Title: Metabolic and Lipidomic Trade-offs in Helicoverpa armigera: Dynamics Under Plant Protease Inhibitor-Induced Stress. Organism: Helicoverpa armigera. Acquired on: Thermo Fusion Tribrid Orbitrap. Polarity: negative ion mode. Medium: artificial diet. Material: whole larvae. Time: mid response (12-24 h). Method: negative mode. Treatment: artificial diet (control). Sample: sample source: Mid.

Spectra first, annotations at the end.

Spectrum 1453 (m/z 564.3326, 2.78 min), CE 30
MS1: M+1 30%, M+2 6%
279.2332:100[C18H31O2-] 504.3102:15[C25H47NO7P- (loss of C2H4O2)] 224.0695:4[C7H15NO5P-] 242.0801:3
Spectrum 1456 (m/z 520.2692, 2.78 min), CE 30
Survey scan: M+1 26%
152.9957:100[C3H6O5P-] 433.2363:18[C21H38O7P- (loss of C3H5NO2)] 281.2487:18 171.0062:7[C3H8O6P-] 78.9588:3[O3P-]
Spectrum 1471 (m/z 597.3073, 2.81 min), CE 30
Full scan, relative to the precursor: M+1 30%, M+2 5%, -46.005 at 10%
485.2828:100 597.3050:45[C27H50O12P- (precursor)] 152.9957:42[C3H6O5P-] 281.2487:42[C18H33O2-] 241.0120:23[C6H10O8P-] 315.0488:18[C9H16O10P-] 223.0015:4[C6H8O7P-] 417.2415:3
Spectrum 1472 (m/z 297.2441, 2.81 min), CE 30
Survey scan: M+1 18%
297.2436:100[C18H33O3- (precursor)] 279.2332:11[C18H31O2- (loss of H2O)] 183.1391:7[C11H19O2-] 171.1026:5[C9H15O3-] 155.1074:4[C9H15O2-] 295.2275:2 197.1540:2[C12H21O2-] 157.0874:1[C8H13O3-] 169.1232:1[C10H17O2-] 141.1283:1[C9H17O-] 162.9533:1 145.9145:1
Spectrum 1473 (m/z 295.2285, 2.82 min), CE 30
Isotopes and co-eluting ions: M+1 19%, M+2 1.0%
295.2278:100[C18H31O3- (precursor)] 277.2175:34[C18H29O2- (loss of H2O)] 195.1391:14[C12H19O2-] 171.1023:11[C9H15O3-] 251.2014:6[C16H27O2- (loss of C2H4O)] 130.9834:3 183.1390:3[C11H19O2-] 158.9784:2 248.7946:2 223.1613:2 83.0556:2
Spectrum 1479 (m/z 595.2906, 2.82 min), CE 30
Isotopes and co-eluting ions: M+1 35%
279.2330:100[C18H31O2-] 595.2884:81[C27H48O12P- (precursor)] 152.9958:72[C3H6O5P-] 241.0122:41[C6H10O8P-] 315.0486:23[C9H16O10P-] 485.2840:21 407.2921:17[C21H44O5P-] 223.0013:13[C6H8O7P-] 387.6675:9 119.1286:8 240.8705:8 324.2624:8 266.8593:8 278.7814:8 117.0887:7 105.8888:7 154.8700:7 151.0564:7[C12H7-] 409.1226:7
Spectrum 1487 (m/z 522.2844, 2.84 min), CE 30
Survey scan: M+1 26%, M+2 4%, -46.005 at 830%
152.9958:100[C3H6O5P-] 435.2519:27[C21H40O7P- (loss of C3H5NO2)] 171.0063:5[C3H8O6P-] 78.9590:3
Spectrum 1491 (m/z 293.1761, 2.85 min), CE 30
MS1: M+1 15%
221.1547:100[C14H21O2- (loss of C3H4O2)] 236.1054:62[C13H16O4-•] 220.1469:43[C14H20O2-•] 293.1793:4[C17H25O4- (precursor)] 192.1153:3 96.9598:2
Spectrum 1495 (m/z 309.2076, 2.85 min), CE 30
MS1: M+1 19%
291.1973:100[C18H27O3- (loss of H2O)] 171.1025:70[C9H15O3-] 155.1079:57[C9H15O2-] 152.0847:55[C9H12O2-•] 165.1288:53[C11H17O-] 209.1189:43[C12H17O3-] 137.0967:41[C9H13O-] 163.1135:39[C11H15O-] 247.2074:37[C17H27O- (loss of CH2O3)] 142.9718:31 187.2183:31 200.8053:31 209.0850:29
Spectrum 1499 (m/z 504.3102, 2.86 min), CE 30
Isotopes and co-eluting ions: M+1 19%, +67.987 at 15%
279.2331:100[C18H31O2-] 148.8367:14 148.8261:10 148.8169:8 148.8454:8 148.8556:5 224.0690:5[C7H15NO5P-] 504.3104:4[C25H47NO7P- (precursor)] 148.8075:4 463.8978:3 259.9252:3 153.9180:3 87.1014:3 303.8913:3 79.0837:3 267.1823:3
Spectrum 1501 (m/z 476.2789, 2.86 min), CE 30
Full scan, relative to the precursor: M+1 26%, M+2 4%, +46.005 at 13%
279.2332:100[C18H31O2-] 196.0381:5[C5H11NO5P-] 214.0487:2
Spectrum 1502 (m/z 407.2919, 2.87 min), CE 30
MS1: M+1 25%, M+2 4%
127.0513:100[C5H7N2O2-] 145.0618:97[C5H9N2O3-] 345.2913:79[C22H37N2O- (loss of CH2O3)] 407.2917:65[C23H39N2O4- (precursor)] 128.0353:13[C5H6NO3-] 109.0407:9[C5H5N2O-] 389.2812:9[C23H37N2O3- (loss of H2O)] 278.2493:7[C18H32NO-] 363.3022:7[C22H39N2O2- (loss of CO2)] 339.2000:6 101.0720:5[C4H9N2O-] 125.0720:4[C6H9N2O-]

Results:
1453 (564.3326): Likely formula C26H50NO7P ([M+HCOO]-, ion C27H51NO9P-).
1456 (520.2692): [M-H]- of LPS 18:2, C24H44NO9P; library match, given at the level the spectrum supports. Double-bond position and branching are not determined.
1471 (597.3073): [M-H]- of LPI 18:1, C27H51O12P (rule-based lipid annotation). Double-bond position and branching are not determined.
1472 (297.2441): Ion formula C18H33O3-; adduct and structure open.
1473 (295.2285): Ion formula C18H31O3-; adduct and structure open.
1479 (595.2906): lysophosphatidylinositol; LPI 18:2; C27H49O12P; [M-H]-.
1487 (522.2844): Ion formula C24H45NO9P-; adduct and structure open.
1491 (293.1761): The ion is best explained as C17H25O4-.
1495 (309.2076): Ion formula C18H29O4-; adduct and structure open. Class: Fatty Acyls.
1499 (504.3102): Likely formula C25H48NO7P ([M-H]-, ion C25H47NO7P-). Class: Glycerophospholipids.
Candidates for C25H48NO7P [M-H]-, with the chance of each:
  CCCCCC=CCC=CCCCCCCCC(=O)OC(CO)COP(=O)(O)OCCN(C)C (0.21)
  CCCCCC=CCC=CCCCCCCCC(=O)OCC(O)COP(=O)(O)OCCN(C)C (in silico) (0.11)
  something else (0.68)
1501 (476.2789): Likely formula C23H44NO7P ([M-H]-, ion C23H43NO7P-).
1502 (407.2919): Ion formula C23H39N2O4-; adduct and structure open.
